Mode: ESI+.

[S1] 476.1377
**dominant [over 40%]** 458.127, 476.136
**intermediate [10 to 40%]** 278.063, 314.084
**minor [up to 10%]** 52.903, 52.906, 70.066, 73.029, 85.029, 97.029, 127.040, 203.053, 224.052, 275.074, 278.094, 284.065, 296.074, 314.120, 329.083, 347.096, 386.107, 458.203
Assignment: No confident match or formula. Retention 3.1 min.

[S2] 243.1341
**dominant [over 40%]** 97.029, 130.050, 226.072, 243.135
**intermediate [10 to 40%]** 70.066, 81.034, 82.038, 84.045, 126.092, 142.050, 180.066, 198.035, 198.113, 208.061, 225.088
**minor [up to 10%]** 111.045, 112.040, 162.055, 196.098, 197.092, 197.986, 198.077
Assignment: Composition C11H19N2O4+; not identified further. Retention 2.8 min.
Peak formulas, by exact mass: 243.135 C11H19N2O4+ (precursor) | 198.113 C10H16NO3+ | 198.077 C9H12NO4+ | 197.092 C9H13N2O3+ | 196.098 C10H14NO3+ | 180.066 C9H10NO3+ | 162.055 C9H8NO2+ | 142.050 C6H8NO3+ | 130.050 C5H8NO3+ | 126.092 C7H12NO+ | 112.040 C5H6NO2+ | 111.045 C6H7O2+ | 97.029 C5H5O2+ | 84.045 C4H6NO+ | 81.034 C5H5O+ | 70.066 C4H8N+

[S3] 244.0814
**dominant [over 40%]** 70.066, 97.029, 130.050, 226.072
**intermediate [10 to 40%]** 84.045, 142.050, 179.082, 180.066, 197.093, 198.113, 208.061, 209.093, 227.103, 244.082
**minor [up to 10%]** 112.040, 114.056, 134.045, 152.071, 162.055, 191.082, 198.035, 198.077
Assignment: Composition C10H14NO6+; not identified further. Retention 2.8 min.
Peak formulas, by exact mass: 244.082 C10H14NO6+ (precursor) | 226.072 C10H12NO5+ | 208.061 C10H10NO4+ | 198.077 C9H12NO4+ | 180.066 C9H10NO3+ | 162.055 C9H8NO2+ | 152.071 C8H10NO2+ | 142.050 C6H8NO3+ | 134.045 C4H8NO4+ | 130.050 C5H8NO3+ | 114.056 C5H8NO2+ | 112.040 C5H6NO2+ | 97.029 C5H5O2+ | 84.045 C4H6NO+ | 70.066 C4H8N+

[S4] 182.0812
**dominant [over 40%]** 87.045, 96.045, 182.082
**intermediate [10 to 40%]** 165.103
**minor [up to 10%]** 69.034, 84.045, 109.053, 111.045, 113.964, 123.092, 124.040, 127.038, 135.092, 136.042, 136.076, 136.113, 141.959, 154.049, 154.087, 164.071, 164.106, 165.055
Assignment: Composition C9H12NO3+; not identified further. Retention 3.0 min.
Peak formulas, by exact mass: 182.082 C9H12NO3+ (precursor) | 164.071 C9H10NO2+ | 154.087 C8H12NO2+ | 136.076 C8H10NO+ | 124.040 C6H6NO2+ | 111.045 C6H7O2+ | 96.045 C5H6NO+ | 87.045 C4H7O2+ | 84.045 C4H6NO+

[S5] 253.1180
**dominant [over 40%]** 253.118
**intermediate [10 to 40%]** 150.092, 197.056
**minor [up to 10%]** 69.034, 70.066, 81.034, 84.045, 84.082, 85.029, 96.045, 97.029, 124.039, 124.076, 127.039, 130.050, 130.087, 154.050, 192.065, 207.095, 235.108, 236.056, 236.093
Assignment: Composition C12H17N2O4+; not identified further. Retention 3.0 min.
Peak formulas, by exact mass: 253.118 C12H17N2O4+ (precursor) | 236.093 C12H14NO4+ | 235.108 C12H15N2O3+ | 197.056 C8H9N2O4+ | 154.050 C7H8NO3+ | 150.092 C9H12NO+ | 130.087 C6H12NO2+ | 130.050 C5H8NO3+ | 127.039 C6H7O3+ | 124.076 C7H10NO+ | 124.039 C6H6NO2+ | 97.029 C5H5O2+ | 96.045 C5H6NO+ | 85.029 C4H5O2+ | 84.082 C5H10N+ | 84.045 C4H6NO+ | 81.034 C5H5O+ | 70.066 C4H8N+ | 69.034 C4H5O+

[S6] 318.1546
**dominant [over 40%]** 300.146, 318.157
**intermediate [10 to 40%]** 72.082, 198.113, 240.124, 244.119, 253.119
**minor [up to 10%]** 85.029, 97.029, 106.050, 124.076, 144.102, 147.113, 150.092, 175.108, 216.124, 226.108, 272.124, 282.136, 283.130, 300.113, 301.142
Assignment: Ion C14H24NO7+, likely [M+H]+ of C14H23NO7; structure open. Retention 3.1 min.
Peak formulas, by exact mass: 318.157 C14H24NO7+ (precursor) | 300.146 C14H22NO6+ | 282.136 C14H20NO5+ | 244.119 C11H18NO5+ | 240.124 C12H18NO4+ | 226.108 C11H16NO4+ | 216.124 C10H18NO4+ | 198.113 C10H16NO3+ | 150.092 C9H12NO+ | 144.102 C7H14NO2+ | 124.076 C7H10NO+ | 106.050 C3H8NO3+ | 97.029 C5H5O2+ | 85.029 C4H5O2+ | 72.082 C4H10N+

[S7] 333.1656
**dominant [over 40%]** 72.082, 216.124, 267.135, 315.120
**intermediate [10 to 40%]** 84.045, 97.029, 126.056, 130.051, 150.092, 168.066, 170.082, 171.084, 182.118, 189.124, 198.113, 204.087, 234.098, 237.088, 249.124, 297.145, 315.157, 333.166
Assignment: Tentative composition C14H25N2O7+. Retention 3.0 min.
Peak formulas, by exact mass: 333.166 C14H25N2O7+ (precursor) | 315.157 C14H23N2O6+ | 297.145 C14H21N2O5+ | 267.135 C13H19N2O4+ | 249.124 C13H17N2O3+ | 237.088 C11H13N2O4+ | 234.098 C9H16NO6+ | 216.124 C10H18NO4+ | 204.087 C8H14NO5+ | 198.113 C10H16NO3+ | 189.124 C8H17N2O3+ | 182.118 C10H16NO2+ | 170.082 C8H12NO3+ | 168.066 C8H10NO3+ | 150.092 C9H12NO+ | 130.051 C5H8NO3+ | 126.056 C6H8NO2+ | 97.029 C5H5O2+ | 84.045 C4H6NO+ | 72.082 C4H10N+

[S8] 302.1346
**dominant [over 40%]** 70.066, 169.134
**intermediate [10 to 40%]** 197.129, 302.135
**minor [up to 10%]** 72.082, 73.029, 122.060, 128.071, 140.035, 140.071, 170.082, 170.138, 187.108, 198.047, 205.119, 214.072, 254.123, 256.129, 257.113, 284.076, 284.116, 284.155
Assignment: Tentative composition C12H20N3O6+. Retention 3.2 min.
Peak formulas, by exact mass: 302.135 C12H20N3O6+ (precursor) | 205.119 C8H17N2O4+ | 197.129 C10H17N2O2+ | 169.134 C9H17N2O+ | 128.071 C6H10NO2+ | 72.082 C4H10N+ | 70.066 C4H8N+

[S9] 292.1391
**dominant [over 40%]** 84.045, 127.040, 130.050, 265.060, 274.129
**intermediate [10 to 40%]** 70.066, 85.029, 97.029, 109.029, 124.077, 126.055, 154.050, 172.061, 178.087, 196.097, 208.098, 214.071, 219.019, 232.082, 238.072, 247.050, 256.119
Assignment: Composition C12H22NO7+; not identified further. Retention 3.2 min.
Peak formulas, by exact mass: 274.129 C12H20NO6+ | 256.119 C12H18NO5+ | 232.082 C9H14NO6+ | 214.071 C9H12NO5+ | 208.098 C11H14NO3+ | 196.097 C10H14NO3+ | 178.087 C10H12NO2+ | 172.061 C7H10NO4+ | 154.050 C7H8NO3+ | 130.050 C5H8NO3+ | 127.040 C6H7O3+ | 126.055 C6H8NO2+ | 124.077 C7H10NO+ | 109.029 C6H5O2+ | 97.029 C5H5O2+ | 85.029 C4H5O2+ | 84.045 C4H6NO+ | 70.066 C4H8N+

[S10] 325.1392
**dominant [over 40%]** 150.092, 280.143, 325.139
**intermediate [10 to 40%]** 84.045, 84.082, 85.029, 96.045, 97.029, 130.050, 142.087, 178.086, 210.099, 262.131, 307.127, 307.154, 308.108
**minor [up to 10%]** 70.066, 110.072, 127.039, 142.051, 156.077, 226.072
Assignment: Tentative composition C15H21N2O6+. Retention 3.1 min.
Peak formulas, by exact mass: 325.139 C15H21N2O6+ (precursor) | 280.143 C14H20N2O4+• | 262.131 C14H18N2O3+• | 226.072 C10H12NO5+ | 210.099 C7H16NO6+ | 178.086 C10H12NO2+ | 150.092 C9H12NO+ | 142.087 C7H12NO2+ | 142.051 C6H8NO3+ | 130.050 C5H8NO3+ | 127.039 C6H7O3+ | 97.029 C5H5O2+ | 96.045 C5H6NO+ | 85.029 C4H5O2+ | 84.082 C5H10N+ | 84.045 C4H6NO+ | 70.066 C4H8N+

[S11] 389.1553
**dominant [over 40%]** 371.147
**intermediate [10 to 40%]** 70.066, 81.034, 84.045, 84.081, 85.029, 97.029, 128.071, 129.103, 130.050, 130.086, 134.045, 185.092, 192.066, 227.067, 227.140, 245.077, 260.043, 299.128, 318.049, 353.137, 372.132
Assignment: No annotation. Retention 3.1 min.

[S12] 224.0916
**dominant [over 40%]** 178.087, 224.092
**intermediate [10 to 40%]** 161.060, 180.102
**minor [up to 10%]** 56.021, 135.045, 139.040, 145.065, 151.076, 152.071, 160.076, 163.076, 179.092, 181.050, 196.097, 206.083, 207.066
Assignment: Composition C11H14NO4+; not identified further. Retention 2.9 min.
Peak formulas, by exact mass: 224.092 C11H14NO4+ (precursor) | 181.050 C9H9O4+ | 180.102 C10H14NO2+ | 178.087 C10H12NO2+ | 161.060 C10H9O2+ | 152.071 C8H10NO2+

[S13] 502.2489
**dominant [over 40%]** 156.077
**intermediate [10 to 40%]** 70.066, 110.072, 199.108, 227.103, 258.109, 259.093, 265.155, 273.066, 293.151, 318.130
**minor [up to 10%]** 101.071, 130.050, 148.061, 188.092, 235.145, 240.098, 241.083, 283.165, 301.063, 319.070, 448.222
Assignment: Ion C21H36N5O9+, likely [M+H]+ of C21H35N5O9; structure open. Retention 3.0 min.
Peak formulas, by exact mass: 448.222 C21H30N5O6+ | 293.151 C15H21N2O4+ | 273.066 C17H9N2O2+ | 265.155 C14H21N2O3+ | 259.093 C10H15N2O6+ | 258.109 C10H16N3O5+ | 241.083 C10H13N2O5+ | 235.145 C13H19N2O2+ | 227.103 C10H15N2O4+ | 199.108 C9H15N2O3+ | 188.092 C8H14NO4+ | 156.077 C6H10N3O2+ | 148.061 C5H10NO4+ | 130.050 C5H8NO3+ | 110.072 C5H8N3+ | 101.071 C4H9N2O+ | 70.066 C4H8N+

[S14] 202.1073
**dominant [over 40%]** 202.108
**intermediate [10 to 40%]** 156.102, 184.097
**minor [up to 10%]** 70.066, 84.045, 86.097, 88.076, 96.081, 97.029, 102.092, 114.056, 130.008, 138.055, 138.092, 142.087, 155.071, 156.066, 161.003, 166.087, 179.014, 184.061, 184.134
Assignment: Composition C9H16NO4+; not identified further. Retention 3.1 min.
Peak formulas, by exact mass: 202.108 C9H16NO4+ (precursor) | 184.097 C9H14NO3+ | 166.087 C9H12NO2+ | 156.102 C8H14NO2+ | 156.066 C7H10NO3+ | 155.071 C8H11O3+ | 142.087 C7H12NO2+ | 138.092 C8H12NO+ | 138.055 C7H8NO2+ | 114.056 C5H8NO2+ | 102.092 C5H12NO+ | 97.029 C5H5O2+ | 96.081 C6H10N+ | 88.076 C4H10NO+ | 86.097 C5H12N+ | 84.045 C4H6NO+ | 70.066 C4H8N+

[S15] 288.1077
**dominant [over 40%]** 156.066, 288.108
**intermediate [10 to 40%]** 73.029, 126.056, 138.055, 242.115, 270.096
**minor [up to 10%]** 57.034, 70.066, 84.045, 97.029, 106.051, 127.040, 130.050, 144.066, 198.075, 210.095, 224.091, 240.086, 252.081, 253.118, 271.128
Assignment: Tentative composition C12H18NO7+. Retention 3.0 min.
Peak formulas, by exact mass: 288.108 C12H18NO7+ (precursor) | 156.066 C7H10NO3+ | 144.066 C6H10NO3+ | 138.055 C7H8NO2+ | 130.050 C5H8NO3+ | 127.040 C6H7O3+ | 126.056 C6H8NO2+ | 106.051 C3H8NO3+ | 97.029 C5H5O2+ | 84.045 C4H6NO+ | 73.029 C3H5O2+ | 70.066 C4H8N+ | 57.034 C3H5O+

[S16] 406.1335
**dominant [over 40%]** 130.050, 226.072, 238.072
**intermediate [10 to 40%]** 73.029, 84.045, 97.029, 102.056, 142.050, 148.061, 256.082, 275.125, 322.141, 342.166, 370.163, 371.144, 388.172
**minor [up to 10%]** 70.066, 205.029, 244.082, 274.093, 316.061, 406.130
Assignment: Composition C16H24NO11+; not identified further. Retention 3.0 min.
Peak formulas, by exact mass: 274.093 C11H16NO7+ | 256.082 C11H14NO6+ | 238.072 C11H12NO5+ | 226.072 C10H12NO5+ | 148.061 C5H10NO4+ | 142.050 C6H8NO3+ | 130.050 C5H8NO3+ | 102.056 C4H8NO2+ | 97.029 C5H5O2+ | 84.045 C4H6NO+ | 73.029 C3H5O2+ | 70.066 C4H8N+

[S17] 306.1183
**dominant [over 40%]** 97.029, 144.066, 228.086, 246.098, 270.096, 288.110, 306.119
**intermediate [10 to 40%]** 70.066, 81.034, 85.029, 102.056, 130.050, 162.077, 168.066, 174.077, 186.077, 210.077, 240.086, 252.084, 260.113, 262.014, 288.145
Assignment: Composition C12H20NO8+; not identified further. Retention 3.1 min.
Peak formulas, by exact mass: 306.119 C12H20NO8+ (precursor) | 288.110 C12H18NO7+ | 246.098 C10H16NO6+ | 210.077 C10H12NO4+ | 186.077 C8H12NO4+ | 174.077 C7H12NO4+ | 168.066 C8H10NO3+ | 162.077 C6H12NO4+ | 144.066 C6H10NO3+ | 130.050 C5H8NO3+ | 102.056 C4H8NO2+ | 97.029 C5H5O2+ | 85.029 C4H5O2+ | 81.034 C5H5O+ | 70.066 C4H8N+

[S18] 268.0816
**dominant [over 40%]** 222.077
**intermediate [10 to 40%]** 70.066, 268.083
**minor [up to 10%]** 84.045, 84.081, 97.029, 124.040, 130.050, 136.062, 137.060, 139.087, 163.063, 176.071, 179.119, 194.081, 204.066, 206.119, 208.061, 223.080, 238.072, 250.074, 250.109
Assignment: Composition C12H14NO6+; not identified further. Retention 2.8 min.
Peak formulas, by exact mass: 268.083 C12H14NO6+ (precursor) | 222.077 C11H12NO4+ | 208.061 C10H10NO4+ | 176.071 C10H10NO2+ | 70.066 C4H8N+

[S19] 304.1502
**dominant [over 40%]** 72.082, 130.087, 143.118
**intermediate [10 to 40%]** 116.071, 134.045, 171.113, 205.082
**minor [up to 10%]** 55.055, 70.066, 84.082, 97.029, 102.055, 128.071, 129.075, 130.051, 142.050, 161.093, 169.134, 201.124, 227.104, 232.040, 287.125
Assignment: Ion C12H22N3O6+, likely [M+H]+ of C12H21N3O6; structure open. Retention 3.2 min.
Peak formulas, by exact mass: 287.125 C12H19N2O6+ | 227.104 C10H15N2O4+ | 205.082 C7H13N2O5+ | 201.124 C9H17N2O3+ | 171.113 C8H15N2O2+ | 161.093 C6H13N2O3+ | 143.118 C7H15N2O+ | 142.050 C6H8NO3+ | 134.045 C4H8NO4+ | 130.087 C6H12NO2+ | 128.071 C6H10NO2+ | 116.071 C5H10NO2+ | 84.082 C5H10N+ | 72.082 C4H10N+ | 70.066 C4H8N+

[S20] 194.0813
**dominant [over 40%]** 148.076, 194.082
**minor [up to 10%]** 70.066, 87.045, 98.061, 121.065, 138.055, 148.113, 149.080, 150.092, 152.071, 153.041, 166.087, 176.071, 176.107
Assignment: Composition C10H12NO3+; not identified further. Retention 3.2 min.
Peak formulas, by exact mass: 194.082 C10H12NO3+ (precursor) | 148.076 C9H10NO+

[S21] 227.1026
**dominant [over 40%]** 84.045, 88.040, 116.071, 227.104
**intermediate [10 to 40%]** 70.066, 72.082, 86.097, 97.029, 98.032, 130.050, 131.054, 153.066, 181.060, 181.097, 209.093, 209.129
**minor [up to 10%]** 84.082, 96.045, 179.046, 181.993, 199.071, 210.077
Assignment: Composition C10H15N2O4+; not identified further. Retention 3.1 min.
Peak formulas, by exact mass: 227.104 C10H15N2O4+ (precursor) | 210.077 C10H12NO4+ | 209.093 C10H13N2O3+ | 181.097 C9H13N2O2+ | 179.046 C8H7N2O3+ | 153.066 C7H9N2O2+ | 130.050 C5H8NO3+ | 116.071 C5H10NO2+ | 97.029 C5H5O2+ | 96.045 C5H6NO+ | 88.040 C3H6NO2+ | 86.097 C5H12N+ | 84.082 C5H10N+ | 84.045 C4H6NO+ | 72.082 C4H10N+ | 70.066 C4H8N+

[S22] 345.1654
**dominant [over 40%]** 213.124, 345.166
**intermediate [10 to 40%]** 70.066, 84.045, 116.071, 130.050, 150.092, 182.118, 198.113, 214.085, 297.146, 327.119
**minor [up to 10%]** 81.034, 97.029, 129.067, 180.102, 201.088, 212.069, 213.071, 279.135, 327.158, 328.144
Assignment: Tentative composition C15H25N2O7+. Retention 2.9 min.
Peak formulas, by exact mass: 345.166 C15H25N2O7+ (precursor) | 297.146 C14H21N2O5+ | 279.135 C14H19N2O4+ | 214.085 C10H14O5+• | 213.124 C10H17N2O3+ | 212.069 C10H12O5+• | 201.088 C8H13N2O4+ | 198.113 C10H16NO3+ | 182.118 C10H16NO2+ | 180.102 C10H14NO2+ | 150.092 C9H12NO+ | 130.050 C5H8NO3+ | 129.067 C5H9N2O2+ | 116.071 C5H10NO2+ | 97.029 C5H5O2+ | 84.045 C4H6NO+ | 81.034 C5H5O+ | 70.066 C4H8N+

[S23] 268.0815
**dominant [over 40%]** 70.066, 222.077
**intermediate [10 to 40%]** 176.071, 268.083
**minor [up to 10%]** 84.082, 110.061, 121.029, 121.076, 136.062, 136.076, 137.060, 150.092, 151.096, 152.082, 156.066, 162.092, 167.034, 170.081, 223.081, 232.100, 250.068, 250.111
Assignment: Ion C12H14NO6+, likely [M+H]+ of C12H13NO6; structure open. Retention 3.1 min.
Peak formulas, by exact mass: 268.083 C12H14NO6+ (precursor) | 222.077 C11H12NO4+ | 176.071 C10H10NO2+ | 162.092 C10H12NO+ | 84.082 C5H10N+ | 70.066 C4H8N+

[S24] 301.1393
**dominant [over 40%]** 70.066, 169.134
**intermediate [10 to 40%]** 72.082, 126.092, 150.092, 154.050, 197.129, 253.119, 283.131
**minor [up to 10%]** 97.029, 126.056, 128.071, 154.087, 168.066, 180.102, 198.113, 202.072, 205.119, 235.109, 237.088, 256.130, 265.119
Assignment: Composition C13H21N2O6+; not identified further. Retention 3.2 min.
Peak formulas, by exact mass: 283.131 C13H19N2O5+ | 253.119 C12H17N2O4+ | 235.109 C12H15N2O3+ | 205.119 C8H17N2O4+ | 202.072 C8H12NO5+ | 198.113 C10H16NO3+ | 197.129 C10H17N2O2+ | 180.102 C10H14NO2+ | 169.134 C9H17N2O+ | 154.087 C8H12NO2+ | 154.050 C7H8NO3+ | 150.092 C9H12NO+ | 126.092 C7H12NO+ | 126.056 C6H8NO2+ | 97.029 C5H5O2+ | 72.082 C4H10N+ | 70.066 C4H8N+

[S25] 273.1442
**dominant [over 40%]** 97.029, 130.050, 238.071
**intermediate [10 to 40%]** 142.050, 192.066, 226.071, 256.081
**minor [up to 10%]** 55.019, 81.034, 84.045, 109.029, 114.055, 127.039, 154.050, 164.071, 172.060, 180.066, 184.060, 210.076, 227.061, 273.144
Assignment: Composition C12H21N2O5+; not identified further. Another ion of the same compound would help confirm this. Retention 2.8 min.
Peak formulas, by exact mass: 273.144 C12H21N2O5+ (precursor) | 210.076 C10H12NO4+ | 192.066 C10H10NO3+ | 164.071 C9H10NO2+ | 154.050 C7H8NO3+ | 142.050 C6H8NO3+ | 130.050 C5H8NO3+ | 127.039 C6H7O3+ | 114.055 C5H8NO2+ | 109.029 C6H5O2+ | 97.029 C5H5O2+ | 84.045 C4H6NO+

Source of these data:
Source given for the study: cereal vinegar sediment (food)
Instrument: Q Exactive HF-X
Method: positive mode, HSS T3, Q Exactive HF-X
Extract: 80% methanol
Material: cereal vinegar sediment
Data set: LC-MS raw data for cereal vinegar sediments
Keywords: cereal vinegar sediment, LC-MS
Repository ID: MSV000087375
